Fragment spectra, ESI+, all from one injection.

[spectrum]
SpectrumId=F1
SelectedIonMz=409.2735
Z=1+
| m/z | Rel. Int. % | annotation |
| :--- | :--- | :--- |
| 153.055 | 100 | C8H9O3+ |
| 107.085 | 42 | C8H11+ |
| 201.164 | 29 | C15H21+ |
| 193.086 | 29 | C11H13O3+ |
| 409.273 | 21 | C27H37O3+ precursor |
| 81.070 | 14 | C6H9+ |
| 159.117 | 14 |  |
| 95.086 | 11 | C7H11+ |
| 145.101 | 9 |  |
| 133.101 | 8 |  |
| 167.070 | 8 | C9H11O3+ |
| 109.101 | 8 | C8H13+ |
| 135.117 | 7 |  |
| 121.101 | 7 |  |
| 119.086 | 7 | C9H11+ |
| 173.132 | 6 | C13H17+ |
| 105.070 | 6 | C8H9+ |
| 93.070 | 6 | C7H9+ |
Assignment: Composition C27H37O3+; not identified further. RT = 430 s

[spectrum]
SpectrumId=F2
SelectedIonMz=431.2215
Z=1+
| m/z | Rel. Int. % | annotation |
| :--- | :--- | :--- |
| 309.112 | 100 | C19H17O4+ |
| 105.034 | 71 | C7H5O+ |
| 431.222 | 52 | C28H31O4+ precursor |
| 363.159 | 42 | C23H23O4+ (C5H8 lost) |
| 231.065 | 34 | C13H11O4+ |
| 249.076 | 10 |  |
| 349.144 | 8 | C22H21O4+ (C6H10 lost) |
| 375.160 | 7 | C24H23O4+ (C4H8 lost) |
| 297.112 | 5 | C18H17O4+ |
| 107.085 | 5 | C8H11+ |
| 135.117 | 5 |  |
| 413.211 | 5 | C28H29O3+ (H2O lost) |
| 135.044 | 5 | C8H7O2+ |
| 281.081 | 5 | C17H13O4+ |
| 285.112 | 4 |  |
| 323.128 | 3 |  |
| 93.070 | 3 |  |
| 213.055 | 3 |  |
Assignment: Composition C28H31O4+; not identified further. Likely class: Benzene and substituted derivatives. RT = 423 s

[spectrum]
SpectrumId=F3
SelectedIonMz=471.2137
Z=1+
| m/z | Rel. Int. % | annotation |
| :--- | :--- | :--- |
| 471.214 | 100 | C28H32NaO5+ precursor |
| 403.152 | 63 | C23H24NaO5+ (C5H8 lost) |
| 402.144 | 47 | C23H23NaO5+• |
| 347.089 | 41 | C19H16NaO5+ |
| 319.094 | 20 | C18H16NaO4+ |
| 385.141 | 17 | C23H22NaO4+ (C5H10O lost) |
| 121.101 | 16 |  |
| 279.027 | 14 |  |
| 95.086 | 10 | C7H11+ |
| 81.070 | 8 | C6H9+ |
| 109.101 | 7 | C8H13+ |
| 139.112 | 7 | C9H15O+ |
| 357.145 | 7 |  |
| 278.018 | 7 |  |
| 147.117 | 6 | C11H15+ |
| 333.073 | 6 | C18H14NaO5+ |
| 334.082 | 6 |  |
| 375.157 | 6 | C22H24NaO4+ (C6H8O lost) |
Assignment: C28H32NaO5+; most likely C28H32O5 as [M+Na]+. No structure assigned. RT = 434 s

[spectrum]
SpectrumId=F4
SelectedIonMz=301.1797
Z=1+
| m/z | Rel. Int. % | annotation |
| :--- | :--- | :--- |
| 153.055 | 100 | C8H9O3+ |
| 193.086 | 19 | C11H13O3+ |
| 301.180 | 15 | C19H25O3+ precursor |
| 81.070 | 11 | C6H9+ |
| 149.132 | 10 | C11H17+ |
| 191.070 | 10 | C11H11O3+ |
| 161.132 | 9 | C12H17+ |
| 107.085 | 9 | C8H11+ |
| 105.070 | 8 | C8H9+ |
| 231.102 | 8 | C14H15O3+ (C5H10 lost) |
| 93.070 | 7 | C7H9+ |
| 95.085 | 7 | C7H11+ |
| 167.070 | 6 | C9H11O3+ |
| 135.117 | 6 |  |
| 119.086 | 6 | C9H11+ |
| 219.102 | 5 | C13H15O3+ (C6H10 lost) |
| 147.117 | 5 | C11H15+ |
| 177.055 | 5 | C10H9O3+ |
Assignment: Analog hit: Boldenone | CC12C=CC(=O)C=C1CCC1C2CCC2(C)C(O)CCC12 | [M+H-H2O]+ | delta +31.9898 | +O2. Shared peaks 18, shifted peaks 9. Ion formula C19H25O3+. Likely change: two more oxygens. The formula is firmer than the structure. RT = 431 s

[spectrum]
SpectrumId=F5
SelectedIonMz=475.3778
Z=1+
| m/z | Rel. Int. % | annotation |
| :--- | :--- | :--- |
| 177.164 | 100 | C13H21+ |
| 121.101 | 61 |  |
| 107.085 | 55 | C8H11+ |
| 95.085 | 55 | C7H11+ |
| 149.132 | 52 | C11H17+ |
| 69.070 | 43 | C5H9+ |
| 109.101 | 41 | C8H13+ |
| 81.070 | 36 | C6H9+ |
| 93.070 | 31 | C7H9+ |
| 135.117 | 29 |  |
| 149.096 | 26 | C10H13O+ |
| 137.132 | 20 | C10H17+ |
| 201.163 | 18 | C15H21+ |
| 111.117 | 16 | C8H15+ |
| 139.112 | 14 |  |
| 147.117 | 14 | C11H15+ |
| 133.101 | 13 |  |
| 167.143 | 12 |  |
Assignment: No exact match. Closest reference: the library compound, CC(C(O)C=CC(C)(C)O)C1CCC2(C)C3C(=O)C=C4C(CCC(O)C4(C)C)C3(C)CCC12C ([M+H]+ 473.3625), shifted by +2.0157 (+H2). 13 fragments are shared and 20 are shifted. That gives C30H50O4 ([M+H]+). The link is tentative. RT = 438 s

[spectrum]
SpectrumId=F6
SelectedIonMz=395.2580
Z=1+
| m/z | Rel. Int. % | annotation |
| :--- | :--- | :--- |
| 153.055 | 100 | C8H9O3+ |
| 395.258 | 29 | C26H35O3+ precursor |
| 187.148 | 20 | C14H19+ |
| 95.085 | 20 | C7H11+ |
| 121.101 | 17 |  |
| 193.086 | 16 | C11H13O3+ |
| 189.164 | 16 | C14H21+ |
| 119.085 | 15 | C9H11+ |
| 161.132 | 14 | C12H17+ |
| 133.101 | 14 |  |
| 107.085 | 13 | C8H11+ |
| 173.132 | 13 | C13H17+ |
| 81.070 | 12 | C6H9+ |
| 229.195 | 12 | C17H25+ |
| 93.070 | 12 | C7H9+ |
| 135.117 | 11 |  |
| 167.070 | 11 | C9H11O3+ |
| 147.117 | 11 | C11H15+ |
Assignment: Composition C26H35O3+; not identified further. RT = 419 s

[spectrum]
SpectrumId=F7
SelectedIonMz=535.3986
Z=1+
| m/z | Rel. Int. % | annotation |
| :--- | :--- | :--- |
| 149.132 | 100 | C11H17+ |
| 69.070 | 92 | C5H9+ |
| 95.086 | 77 | C7H11+ |
| 109.101 | 59 | C8H13+ |
| 107.086 | 55 | C8H11+ |
| 121.101 | 54 |  |
| 111.117 | 43 | C8H15+ |
| 81.070 | 41 | C6H9+ |
| 223.169 | 40 | C14H23O2+ |
| 93.070 | 39 | C7H9+ |
| 177.164 | 37 | C13H21+ |
| 149.096 | 34 | C10H13O+ |
| 139.112 | 33 | C9H15O+ |
| 135.117 | 29 |  |
| 147.117 | 26 | C11H15+ |
| 201.164 | 26 | C15H21+ |
| 205.158 | 23 | C14H21O+ |
| 137.132 | 21 | C10H17+ |
Assignment: C32H55O6+; most likely C32H54O6 as [M+H]+. No structure assigned. RT = 438 s.
Chance of each structure: C=CC=CC(C)C1OC(=O)CCC=CC(C)C(O)CC(O)C=CC(C)C(O)C(C)CC(C)CCC(O)C1C as [M+H]+ 26%; 14-Deacetyl eurylene, CC(=O)OC(CCC(O)C1(C)CCC(C(C)(O)CCC=C(C)C)O1)C1(C)CCC(C(C)(O)CCC=C(C)C)O1 as [M+H-H2O]+ 4%; CC=C(C)CC(C)C(O)C(C)C1OC2(CCC(C)C(C(C)C(O)C(C)C=CC=CC=O)O2)CC(OC)C1C as [M+H]+ (in silico) 3%; none of these 67%

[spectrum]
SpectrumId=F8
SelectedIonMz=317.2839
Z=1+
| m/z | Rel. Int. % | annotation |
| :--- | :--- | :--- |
| 317.284 | 100 | C22H37O+ precursor |
| 95.086 | 73 | C7H11+ |
| 81.070 | 55 | C6H9+ |
| 85.065 | 53 | C5H9O+ |
| 109.101 | 45 | C8H13+ |
| 149.132 | 44 | C11H17+ |
| 217.195 | 43 | C16H25+ |
| 121.101 | 38 |  |
| 107.085 | 38 | C8H11+ |
| 135.117 | 35 |  |
| 147.117 | 30 | C11H15+ |
| 163.148 | 30 | C12H19+ |
| 161.133 | 30 | C12H17+ |
| 123.117 | 26 | C9H15+ |
| 93.070 | 26 | C7H9+ |
| 133.101 | 24 |  |
| 189.164 | 23 | C14H21+ |
| 119.085 | 22 | C9H11+ |
Assignment: Composition C22H37O+; not identified further. RT = 438 s.
Chance of each structure for C22H36O [M+H]+: CC(=O)C1(C)CCC2C3CCC4CCCCC4(C)C3CCC21C 10%; CCC1CCC2C3CCC4CC(=O)C(C)CC4(C)C3CCC12C 8%; none of these 82%

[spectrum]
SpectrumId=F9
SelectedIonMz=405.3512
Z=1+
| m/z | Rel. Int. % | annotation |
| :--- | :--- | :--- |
| 405.351 | 100 | C30H45+ precursor |
| 121.101 | 22 |  |
| 201.164 | 21 | C15H21+ |
| 95.086 | 20 | C7H11+ |
| 175.148 | 19 | C13H19+ |
| 109.101 | 18 | C8H13+ |
| 123.117 | 17 | C9H15+ |
| 189.164 | 15 | C14H21+ |
| 107.086 | 14 | C8H11+ |
| 133.101 | 14 |  |
| 161.132 | 13 | C12H17+ |
| 135.117 | 12 |  |
| 119.086 | 12 | C9H11+ |
| 187.148 | 12 | C14H19+ |
| 81.070 | 11 | C6H9+ |
| 159.117 | 11 |  |
| 229.195 | 11 | C17H25+ |
| 203.179 | 11 | C15H23+ |
Assignment: Composition C30H45+; not identified further. RT = 426 s

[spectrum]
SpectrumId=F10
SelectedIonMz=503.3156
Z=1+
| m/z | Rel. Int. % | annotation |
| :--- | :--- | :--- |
| 311.128 | 100 | C19H19O4+ |
| 255.065 | 64 | C15H11O4+ |
| 81.070 | 43 | C6H9+ |
| 105.033 | 34 | C7H5O+ |
| 95.086 | 31 | C7H11+ |
| 195.029 | 20 |  |
| 137.132 | 12 | C10H17+ |
| 379.190 | 10 | C24H27O4+ |
| 69.070 | 9 | C5H9+ |
| 177.018 | 8 | C9H5O4+ |
| 219.101 | 5 | C13H15O3+ |
| 67.055 | 4 | C5H7+ |
| 503.315 | 4 | C33H43O4+ precursor |
| 367.191 | 4 | C23H27O4+ |
| 57.070 | 4 |  |
| 243.065 | 3 |  |
| 79.054 | 3 |  |
| 233.081 | 3 |  |
Assignment: Composition C33H43O4+; not identified further. RT = 427 s

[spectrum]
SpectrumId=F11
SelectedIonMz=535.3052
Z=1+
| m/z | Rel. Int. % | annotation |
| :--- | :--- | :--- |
| 267.065 | 100 | C16H11O4+ |
| 105.034 | 49 | C7H5O+ |
| 81.070 | 26 | C6H9+ |
| 95.086 | 25 | C7H11+ |
| 189.018 | 22 |  |
| 309.112 | 19 | C19H17O4+ |
| 207.029 | 16 | C10H7O5+ |
| 137.132 | 15 | C10H17+ |
| 363.159 | 14 | C23H23O4+ |
| 381.170 | 13 | C23H25O5+ |
| 175.039 | 11 | C10H7O3+ |
| 69.070 | 10 | C5H9+ |
| 391.191 | 7 | C25H27O4+ |
| 231.101 | 7 | C14H15O3+ |
| 57.070 | 6 | C4H9+ |
| 299.165 | 6 | C19H23O3+ |
| 535.313 | 5 |  |
| 109.101 | 4 | C8H13+ |
Assignment: Best ion formula, uncertain: C33H43O6+. RT = 423 s

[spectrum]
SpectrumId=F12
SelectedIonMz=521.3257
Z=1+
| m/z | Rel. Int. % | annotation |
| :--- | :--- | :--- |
| 311.128 | 100 | C19H19O4+ |
| 255.065 | 61 | C15H11O4+ |
| 81.070 | 36 | C6H9+ |
| 95.086 | 25 | C7H11+ |
| 105.033 | 22 | C7H5O+ |
| 195.029 | 15 | C9H7O5+ |
| 137.132 | 11 | C10H17+ |
| 69.070 | 7 | C5H9+ |
| 379.190 | 7 | C24H27O4+ |
| 503.315 | 5 | C33H43O4+ (H2O lost) |
| 367.190 | 5 | C23H27O4+ |
| 177.018 | 5 | C9H5O4+ |
| 67.055 | 3 |  |
| 219.101 | 3 |  |
| 299.128 | 3 |  |
| 243.065 | 3 |  |
| 233.081 | 3 |  |
| 57.070 | 3 |  |
Assignment: Best ion formula, uncertain: C33H45O5+. RT = 425 s

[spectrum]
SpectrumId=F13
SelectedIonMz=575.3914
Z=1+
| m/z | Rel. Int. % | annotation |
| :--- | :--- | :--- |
| 575.391 | 100 | C32H56NaO7+ precursor |
| 515.370 | 99 | C30H52NaO5+ (C2H4O2 lost) |
| 361.235 | 17 | C20H34NaO4+ |
| 359.255 | 11 | C21H36NaO3+ |
| 263.161 | 2 |  |
| 107.085 | 2 |  |
| 135.116 | 2 |  |
| 81.070 | 2 |  |
| 149.132 | 2 |  |
| 69.070 | 1 |  |
| 497.360 | 1 |  |
| 121.101 | 1 |  |
| 95.085 | 1 |  |
Assignment: C32H56NaO7+; most likely C32H56O7 as [M+Na]+. No structure assigned. Likely class: Prenol lipids. RT = 438 s.
Chance of each structure for C32H56O7 [M+Na]+: 14-Deacetyl eurylene, CC(=O)OC(CCC(O)C1(C)CCC(C(C)(O)CCC=C(C)C)O1)C1(C)CCC(C(C)(O)CCC=C(C)C)O1 19%; CC(=O)OC(CC=C(C)CCC(O)C(C)(C)O)C(C)(O)C1CCC2C(C)(CCC3C(C)(C)C(O)CCC23C)O1 4%; none of these 77%

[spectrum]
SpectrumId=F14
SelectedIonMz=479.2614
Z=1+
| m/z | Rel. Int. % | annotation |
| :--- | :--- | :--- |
| 479.261 | 100 | C24H40NaO8+ precursor |
| 419.240 | 33 | C22H36NaO6+ (C2H4O2 lost) |
| 191.104 | 20 | C10H16NaO2+ |
| 311.147 | 19 | C14H24NaO6+ |
| 109.101 | 8 | C8H13+ |
| 123.116 | 7 | C9H15+ |
| 251.125 | 5 | C12H20NaO4+ |
| 169.122 | 4 | C10H17O2+ |
| 81.070 | 4 | C6H9+ |
| 133.101 | 3 |  |
| 359.218 | 3 | C20H32NaO4+ |
| 151.112 | 3 | C10H15O+ |
| 67.054 | 2 | C5H7+ |
| 91.054 | 1 |  |
| 69.070 | 1 |  |
| 173.993 | 1 |  |
| 203.031 | 1 |  |
| 198.780 | 1 |  |
Assignment: C24H40NaO8+; most likely C24H40O8 as [M+Na]+. No structure assigned. RT = 425 s

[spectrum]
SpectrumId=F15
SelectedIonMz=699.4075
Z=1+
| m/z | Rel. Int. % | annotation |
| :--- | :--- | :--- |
| 579.365 | 100 | C34H52NaO6+ |
| 353.172 | 87 | C20H26NaO4+ |
| 639.388 | 28 |  |
| 395.184 | 19 |  |
| 169.101 | 18 | C13H13+ |
| 335.162 | 17 | C20H24NaO3+ |
| 157.101 | 17 | C12H13+ |
| 699.407 | 16 | C38H60NaO10+ precursor |
| 81.070 | 15 | C6H9+ |
| 145.101 | 14 |  |
| 119.086 | 14 | C9H11+ |
| 143.086 | 13 | C11H11+ |
| 159.080 | 13 | C11H11O+ |
| 155.086 | 12 | C12H11+ |
| 267.198 | 12 |  |
| 183.116 | 12 | C14H15+ |
| 243.138 | 12 | C16H19O2+ |
| 95.085 | 12 | C7H11+ |
Assignment: C38H60NaO10+; most likely C38H60O10 as [M+Na]+. No structure assigned. Likely class: Prenol lipids. RT = 442 s

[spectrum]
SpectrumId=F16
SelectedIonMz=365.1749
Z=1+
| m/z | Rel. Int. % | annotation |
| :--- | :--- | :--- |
| 309.112 | 100 | C19H17O4+ (C4H8 lost) |
| 231.065 | 43 | C13H11O4+ |
| 249.076 | 23 |  |
| 105.033 | 7 | C7H5O+ |
| 135.080 | 5 | C9H11O+ |
| 189.018 | 4 |  |
| 365.174 | 4 | C23H25O4+ precursor |
| 213.055 | 4 |  |
| 207.029 | 4 |  |
| 291.102 | 3 |  |
| 189.054 | 3 |  |
| 81.070 | 2 |  |
| 95.086 | 2 |  |
| 295.170 | 2 |  |
| 107.086 | 1 |  |
| 109.101 | 1 |  |
| 69.070 | 1 |  |
| 121.101 | 1 |  |
Assignment: C23H25O4+; most likely C23H24O4 as [M+H]+. No structure assigned. Likely class: Benzene and substituted derivatives. RT = 436 s.
Chance of each structure for C23H24O4 [M+H]+: CC(C)=CCc1c(O)c(C(=O)c2ccccc2)c(O)c2c1OC(C)(C)C=C2 6%; CC(C)=CCc1c(O)c2c(c(C(=O)c3ccccc3)c1O)OC(C)(C)C=C2 6%; none of these 88%

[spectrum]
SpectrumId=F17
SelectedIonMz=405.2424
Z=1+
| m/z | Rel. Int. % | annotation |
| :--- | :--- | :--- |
| 405.242 | 100 | C27H33O3+ precursor |
| 153.055 | 67 | C8H9O3+ |
| 199.148 | 29 | C15H19+ |
| 193.086 | 20 | C11H13O3+ |
| 253.195 | 19 | C19H25+ |
| 197.132 | 18 | C15H17+ |
| 95.086 | 18 | C7H11+ |
| 157.101 | 17 | C12H13+ |
| 167.070 | 16 | C9H11O3+ |
| 171.117 | 14 | C13H15+ |
| 107.085 | 14 | C8H11+ |
| 145.101 | 13 |  |
| 119.086 | 13 | C9H11+ |
| 159.117 | 13 |  |
| 121.101 | 12 |  |
| 109.101 | 12 | C8H13+ |
| 137.060 | 11 | C8H9O2+ |
| 93.070 | 11 | C7H9+ |
Assignment: Best ion formula, uncertain: C27H33O3+. RT = 422 s

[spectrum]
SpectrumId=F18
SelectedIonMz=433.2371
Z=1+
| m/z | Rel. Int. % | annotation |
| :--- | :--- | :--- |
| 309.112 | 100 | C19H17O4+ |
| 231.065 | 35 | C13H11O4+ |
| 365.174 | 27 | C23H25O4+ (C5H8 lost) |
| 105.033 | 14 | C7H5O+ |
| 249.076 | 10 |  |
| 433.238 | 3 | C28H33O4+ precursor |
| 189.018 | 2 |  |
| 213.055 | 2 |  |
| 69.070 | 2 |  |
| 291.102 | 2 |  |
| 189.055 | 2 |  |
| 363.159 | 2 |  |
| 255.065 | 2 |  |
| 135.080 | 2 |  |
| 377.175 | 2 |  |
| 311.123 | 1 |  |
| 297.113 | 1 |  |
| 207.030 | 1 |  |
Assignment: Composition C28H33O4+; not identified further. Likely class: Benzene and substituted derivatives. RT = 427 s

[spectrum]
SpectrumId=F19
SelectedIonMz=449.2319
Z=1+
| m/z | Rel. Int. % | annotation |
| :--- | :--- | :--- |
| 309.112 | 100 | C19H17O4+ |
| 231.065 | 32 | C13H11O4+ |
| 105.034 | 27 | C7H5O+ |
| 267.065 | 27 | C16H11O4+ |
| 189.018 | 14 |  |
| 249.076 | 12 | C13H13O5+ |
| 207.029 | 12 | C10H7O5+ |
| 363.159 | 11 | C23H23O4+ (C5H10O lost) |
| 431.222 | 11 | C28H31O4+ (H2O lost) |
| 173.021 | 4 |  |
| 299.234 | 3 |  |
| 213.055 | 2 |  |
| 135.080 | 2 |  |
| 291.102 | 2 |  |
| 215.070 | 2 |  |
| 135.117 | 2 |  |
| 189.054 | 2 |  |
| 325.106 | 2 |  |
Assignment: Composition C28H33O5+; not identified further. Likely class: Benzene and substituted derivatives. RT = 423 s

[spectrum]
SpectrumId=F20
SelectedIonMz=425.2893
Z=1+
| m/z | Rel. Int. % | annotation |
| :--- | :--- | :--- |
| 95.086 | 100 | C7H11+ |
| 141.091 | 72 | C8H13O2+ |
| 109.101 | 64 | C8H13+ |
| 81.070 | 50 | C6H9+ |
| 133.101 | 48 |  |
| 151.112 | 46 | C10H15O+ |
| 123.080 | 43 | C8H11O+ |
| 123.117 | 42 | C9H15+ |
| 107.085 | 30 | C8H11+ |
| 67.055 | 21 | C5H7+ |
| 121.101 | 21 |  |
| 69.070 | 20 | C5H9+ |
| 135.117 | 18 |  |
| 93.070 | 17 | C7H9+ |
| 149.133 | 15 | C11H17+ |
| 105.070 | 15 | C8H9+ |
| 197.153 | 14 | C12H21O2+ |
| 147.117 | 14 | C11H15+ |
Assignment: Composition C24H41O6+; not identified further. Likely class: Prenol lipids. RT = 431 s

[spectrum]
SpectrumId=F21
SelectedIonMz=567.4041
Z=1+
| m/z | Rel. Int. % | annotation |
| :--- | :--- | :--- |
| 81.070 | 100 | C6H9+ |
| 285.185 | 95 | C19H25O2+ |
| 95.086 | 93 | C7H11+ |
| 313.180 | 81 | C20H25O3+ |
| 215.143 | 75 | C15H19O+ |
| 267.174 | 75 | C19H23O+ |
| 119.086 | 65 | C9H11+ |
| 109.101 | 64 | C8H13+ |
| 173.096 | 59 | C12H13O+ |
| 107.086 | 59 | C8H11+ |
| 145.101 | 56 |  |
| 265.216 | 56 | C17H29O2+ |
| 225.127 | 55 | C16H17O+ |
| 295.170 | 55 | C20H23O2+ |
| 107.049 | 53 | C7H7O+ |
| 93.070 | 51 | C7H9+ |
| 157.101 | 51 | C12H13+ |
| 69.070 | 51 | C5H9+ |
Assignment: Composition C36H55O5+; not identified further. RT = 433 s

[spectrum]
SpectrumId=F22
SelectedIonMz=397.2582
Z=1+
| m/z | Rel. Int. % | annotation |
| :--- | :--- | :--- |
| 123.117 | 100 | C9H15+ |
| 169.122 | 54 | C10H17O2+ |
| 109.101 | 54 | C8H13+ |
| 81.070 | 52 | C6H9+ |
| 151.112 | 35 | C10H15O+ |
| 133.101 | 34 |  |
| 67.055 | 24 | C5H7+ |
| 107.086 | 15 | C8H11+ |
| 69.070 | 8 | C5H9+ |
| 93.070 | 6 | C7H9+ |
| 105.070 | 6 | C8H9+ |
| 95.049 | 6 | C6H7O+ |
| 91.054 | 6 | C7H7+ |
| 83.049 | 5 | C5H7O+ |
| 109.065 | 4 |  |
| 95.086 | 3 |  |
| 83.086 | 3 |  |
| 79.054 | 3 |  |
Assignment: Composition C22H37O6+; not identified further. RT = 422 s

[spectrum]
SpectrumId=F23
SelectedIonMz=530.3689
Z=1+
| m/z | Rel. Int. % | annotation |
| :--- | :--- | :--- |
| 95.049 | 100 | C6H7O+ |
| 113.060 | 93 | C6H9O2+ |
| 163.148 | 67 | C12H19+ |
| 131.070 | 42 | C6H11O3+ |
| 187.148 | 30 | C14H19+ |
| 223.169 | 28 | C14H23O2+ |
| 89.023 | 27 | C3H5O3+ |
| 71.049 | 27 | C4H7O+ |
| 95.086 | 24 | C7H11+ |
| 125.096 | 23 | C8H13O+ |
| 205.159 | 22 | C14H21O+ |
| 143.106 | 22 | C8H15O2+ |
| 495.332 | 21 | C28H47O7+ (H2O + NH3 lost) |
| 353.233 | 19 | C20H33O5+ |
| 121.101 | 19 |  |
| 241.180 | 19 | C14H25O3+ |
| 67.054 | 17 | C5H7+ |
| 81.070 | 16 | C6H9+ |
Assignment: C28H52NO8+; most likely C28H48O8 as [M+NH4]+. No structure assigned. RT = 440 s

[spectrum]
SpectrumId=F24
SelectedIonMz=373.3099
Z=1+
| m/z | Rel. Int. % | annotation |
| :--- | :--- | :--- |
| 373.310 | 100 | C25H41O2+ precursor |
| 203.179 | 53 | C15H23+ |
| 261.221 | 49 | C18H29O+ |
| 121.101 | 37 |  |
| 243.211 | 33 | C18H27+ |
| 95.086 | 29 | C7H11+ |
| 93.070 | 27 | C7H9+ |
| 107.086 | 25 | C8H11+ |
| 133.101 | 18 |  |
| 109.101 | 16 | C8H13+ |
| 135.117 | 15 |  |
| 81.070 | 14 | C6H9+ |
| 147.117 | 14 | C11H15+ |
| 201.164 | 14 | C15H21+ |
| 149.133 | 14 | C11H17+ |
| 175.148 | 11 | C13H19+ |
| 161.133 | 11 | C12H17+ |
| 123.117 | 10 | C9H15+ |
Assignment: Composition C25H41O2+; not identified further. Likely class: Prenol lipids. RT = 433 s

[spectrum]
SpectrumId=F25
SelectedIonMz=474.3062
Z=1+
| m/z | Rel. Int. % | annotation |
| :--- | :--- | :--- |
| 169.122 | 100 | C10H17O2+ |
| 123.117 | 66 | C9H15+ |
| 151.112 | 27 | C10H15O+ |
| 109.101 | 27 | C8H13+ |
| 81.070 | 20 | C6H9+ |
| 133.101 | 20 |  |
| 67.055 | 9 | C5H7+ |
| 107.085 | 8 | C8H11+ |
| 229.144 | 3 |  |
| 91.054 | 3 |  |
| 337.240 | 3 |  |
| 69.070 | 3 |  |
| 95.049 | 3 |  |
| 93.070 | 2 |  |
| 105.070 | 2 |  |
| 397.261 | 2 |  |
| 69.033 | 1 |  |
| 239.774 | 1 |  |
Assignment: C24H44NO8+; most likely C24H40O8 as [M+NH4]+. No structure assigned. Likely class: Carboxylic acids and derivatives. RT = 426 s

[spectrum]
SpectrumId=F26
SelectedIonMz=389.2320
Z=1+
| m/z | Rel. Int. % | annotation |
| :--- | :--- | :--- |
| 247.097 | 100 | C14H15O4+ |
| 265.107 | 91 | C14H17O5+ |
| 193.049 | 44 | C10H9O4+ |
| 389.232 | 33 | C23H33O5+ precursor |
| 317.175 | 19 | C19H25O4+ (C4H8O lost) |
| 371.222 | 12 | C23H31O4+ (H2O lost) |
| 229.086 | 7 | C14H13O3+ |
| 223.096 | 6 | C12H15O4+ |
| 205.049 | 5 | C11H9O4+ |
| 181.049 | 4 | C9H9O4+ |
| 207.065 | 4 |  |
| 205.086 | 4 |  |
| 175.039 | 2 |  |
| 69.070 | 2 |  |
| 95.085 | 2 |  |
| 219.102 | 2 |  |
| 151.040 | 2 |  |
| 195.065 | 1 |  |
Assignment: Composition C23H33O5+; not identified further. Likely class: Benzopyrans. RT = 439 s

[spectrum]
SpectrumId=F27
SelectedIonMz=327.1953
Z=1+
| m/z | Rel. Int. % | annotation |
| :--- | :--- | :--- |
| 153.055 | 100 | C8H9O3+ |
| 271.133 | 70 | C17H19O3+ (C4H8 lost) |
| 327.196 | 25 | C21H27O3+ precursor |
| 107.086 | 24 | C8H11+ |
| 175.148 | 22 | C13H19+ |
| 121.101 | 21 |  |
| 161.132 | 19 | C12H17+ |
| 119.086 | 18 | C9H11+ |
| 177.055 | 17 | C10H9O3+ |
| 195.029 | 15 |  |
| 167.070 | 13 | C9H11O3+ |
| 93.070 | 12 | C7H9+ |
| 81.070 | 10 | C6H9+ |
| 255.065 | 9 |  |
| 187.148 | 9 | C14H19+ |
| 95.086 | 9 | C7H11+ |
| 191.070 | 9 | C11H11O3+ |
| 105.070 | 8 | C8H9+ |
Assignment: Composition C21H27O3+; not identified further. RT = 421 s

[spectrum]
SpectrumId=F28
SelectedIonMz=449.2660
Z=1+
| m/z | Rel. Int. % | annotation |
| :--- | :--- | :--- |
| 173.021 | 100 | C8H6NaO3+ |
| 299.235 | 89 | C19H32NaO+ |
| 309.112 | 72 |  |
| 267.065 | 38 |  |
| 449.266 | 28 | C27H38NaO4+ precursor |
| 231.065 | 24 | C13H11O4+ |
| 189.018 | 21 |  |
| 105.034 | 13 | C7H5O+ |
| 207.029 | 12 |  |
| 169.047 | 12 | C6H10NaO4+ |
| 249.075 | 7 |  |
| 325.107 | 5 |  |
| 363.159 | 3 |  |
| 431.221 | 3 |  |
| 135.080 | 2 |  |
| 189.054 | 2 |  |
| 213.055 | 2 |  |
| 309.149 | 2 |  |
Assignment: Composition C27H38NaO4+; not identified further. Another ion of the same compound would help confirm this. RT = 428 s

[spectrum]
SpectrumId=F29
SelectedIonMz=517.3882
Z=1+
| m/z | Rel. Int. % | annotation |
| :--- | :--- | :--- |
| 149.132 | 100 | C11H17+ |
| 69.070 | 86 | C5H9+ |
| 95.086 | 64 | C7H11+ |
| 107.085 | 58 | C8H11+ |
| 109.101 | 55 | C8H13+ |
| 121.101 | 51 |  |
| 111.117 | 49 | C8H15+ |
| 81.070 | 44 | C6H9+ |
| 93.070 | 40 | C7H9+ |
| 223.169 | 36 |  |
| 149.096 | 33 | C10H13O+ |
| 201.164 | 32 | C15H21+ |
| 139.112 | 30 | C9H15O+ |
| 205.159 | 25 |  |
| 147.117 | 25 | C11H15+ |
| 135.117 | 25 |  |
| 177.164 | 25 | C13H21+ |
| 137.132 | 20 | C10H17+ |
Assignment: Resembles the [M+H-H2O]+ spectrum of alisol A 24-acetate (CC(=O)OC(C(O)CC(C)C1=C2CC(O)C3C4(C)CCC(=O)C(C)(C)C4CCC3(C)C2(C)CC1)C(C)(C)O, m/z 515.3731); the precursor differs by +H2. (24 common, 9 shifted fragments) Ion formula C32H53O5+. The link is tentative. RT = 439 s

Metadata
Source given for the study: environmental samples
Instrument: Q Exactive
Method: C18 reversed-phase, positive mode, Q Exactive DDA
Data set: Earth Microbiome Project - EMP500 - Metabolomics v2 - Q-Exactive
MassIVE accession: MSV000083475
